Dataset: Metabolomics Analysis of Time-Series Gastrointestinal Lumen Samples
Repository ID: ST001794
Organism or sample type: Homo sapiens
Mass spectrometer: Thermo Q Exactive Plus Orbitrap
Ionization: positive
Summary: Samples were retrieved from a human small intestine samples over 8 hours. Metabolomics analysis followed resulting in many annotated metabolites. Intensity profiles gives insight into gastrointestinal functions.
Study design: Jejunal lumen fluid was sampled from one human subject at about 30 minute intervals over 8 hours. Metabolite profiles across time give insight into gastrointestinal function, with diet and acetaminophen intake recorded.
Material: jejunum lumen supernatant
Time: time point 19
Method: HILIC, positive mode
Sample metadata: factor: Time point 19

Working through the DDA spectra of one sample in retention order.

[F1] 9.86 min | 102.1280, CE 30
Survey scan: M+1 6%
57.0702 1 C4H9+ loss of C2H7N
58.0655 6 C3H8N+ loss of C3H8
59.9305 1
60.0811 8 C3H10N+ loss of C3H6
72.0808 3 C4H10N+ loss of C2H6
74.0604 1
74.0966 15 C4H12N+ loss of C2H4
102.1280 100 precursor
Annotation: Ion formula C6H16N+; adduct and structure open. Class: Organonitrogen compounds. Estimated probability 1.00.

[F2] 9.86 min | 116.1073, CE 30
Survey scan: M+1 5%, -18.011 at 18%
72.0810 100 C4H10N+ loss of C2H4O
74.0965 10 C4H12N+ loss of C2H2O
98.0965 11 C6H12N+ loss of H2O
116.1073 9 precursor
Annotation: Ion formula C6H14NO+; adduct and structure open. Estimated probability 1.00.

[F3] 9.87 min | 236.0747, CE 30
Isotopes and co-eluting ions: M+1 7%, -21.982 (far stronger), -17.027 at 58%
53.0388 5 C4H5+
95.0493 8 C6H7O+
114.9326 5
141.0006 24 C6H5O2S+ loss of C6H9N
200.7699 5
219.0483 100 C12H11O2S+ loss of NH3
Annotation: [M+NH4]+ of C12H10O2S: Diphenylsulfone, O=S(=O)(c1ccccc1)c1ccccc1. Class: Benzene and substituted derivatives. Estimated probability 0.95.
Candidates for C12H10O2S [M+NH4]+, with the chance of each: Diphenylsulfone, O=S(=O)(c1ccccc1)c1ccccc1, p=0.95 | other, p=0.05

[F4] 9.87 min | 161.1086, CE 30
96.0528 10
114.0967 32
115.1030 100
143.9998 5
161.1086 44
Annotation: Not annotated.

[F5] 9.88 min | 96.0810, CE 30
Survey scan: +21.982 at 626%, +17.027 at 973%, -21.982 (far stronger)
79.0544 4 C6H7+ loss of NH3
80.0496 3 C5H6N+ loss of CH4
81.0576 22
96.0810 100 precursor
Annotation: Ion C6H10N+, likely [M+H]+ of C6H9N; structure open. Estimated probability 0.94.
Candidates for C6H9N [M+H]+, with the chance of each: 2,5-Dimethyl-1H-pyrrole, Cc1ccc(C)[nH]1, p=0.47 | 2,4-dimethyl-1H-pyrrole, Cc1c[nH]c(C)c1, p=0.06 | 2,3-dimethyl-1H-pyrrole, Cc1cc[nH]c1C, p=0.05 | 3,4-dimethyl-1H-pyrrole, Cc1c[nH]cc1C, p=0.03 | other, p=0.39

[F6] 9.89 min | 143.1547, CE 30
72.0809 52 C4H10N+ loss of C4H9N
95.0492 47
95.0984 19
100.1125 100 C6H14N+ loss of C2H5N
114.1149 29
115.0395 20
116.9722 52
118.9678 39
Annotation: Ion formula C8H19N2+; adduct and structure open. Estimated probability 0.98.

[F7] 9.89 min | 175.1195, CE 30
60.0560 66
70.0655 64 C4H8N+
112.0874 4
116.0710 55 C5H10NO2+ loss of CH5N3
130.0979 19 C5H12N3O+ loss of CH3NO
133.9306 10
151.9411 45
158.0928 22 C6H12N3O2+ loss of NH3
169.9514 4
175.1197 100 precursor
Annotation: Putatively Arginine (C6H14N4O2, [M+H]+): N=C(N)NCCCC(N)C(=O)O. Belongs to Organic acids and derivatives > Carboxylic acids and derivatives.

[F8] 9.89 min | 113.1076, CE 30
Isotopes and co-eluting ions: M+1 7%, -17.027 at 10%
56.0498 5 C3H6N+ loss of C3H7N
58.0656 11 C3H8N+ loss of C3H5N
70.0653 100 C4H8N+ loss of C2H5N
72.0810 5 C4H10N+ loss of C2H3N
79.0544 5
81.0575 4
96.0810 80 C6H10N+ loss of NH3
113.1076 49 precursor
Annotation: Ion formula C6H13N2+; adduct and structure open. Estimated probability 1.00.
